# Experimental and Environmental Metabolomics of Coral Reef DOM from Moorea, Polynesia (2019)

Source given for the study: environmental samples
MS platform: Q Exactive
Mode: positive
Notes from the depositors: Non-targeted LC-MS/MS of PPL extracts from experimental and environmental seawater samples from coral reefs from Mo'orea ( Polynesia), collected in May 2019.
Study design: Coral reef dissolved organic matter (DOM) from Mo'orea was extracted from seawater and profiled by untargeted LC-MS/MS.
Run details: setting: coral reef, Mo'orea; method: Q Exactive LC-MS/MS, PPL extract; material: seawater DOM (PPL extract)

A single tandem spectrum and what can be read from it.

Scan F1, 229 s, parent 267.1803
89.060 (100, C4H9O2+ (loss of C8H18O4)), 133.086 (57, C6H13O3+ (loss of C6H14O3)), 99.081 (33, C6H11O+ (loss of C6H16O5)), 143.107 (27, C8H15O2+ (loss of C4H12O4)), 81.070 (23, C6H9+ (loss of C6H18O6)), 173.096 (21), 109.065 (20, C7H9O+ (loss of C5H18O5)), 87.044 (15, C4H7O2+ (loss of C8H20O4)), 231.138 (13), 209.118 (13), 189.127 (10), 249.154 (9), 145.101 (9, C11H13+ (loss of CH14O6)), 99.044 (9, C5H7O2+ (loss of C7H20O4)), 149.096 (8, C10H13O+ (loss of C2H14O5)), 191.109 (8), 213.128 (8), 107.086 (8, C8H11+ (loss of C4H16O6))
Interpretation: Likely formula C12H26O6 ([M+H]+, ion C12H27O6+).
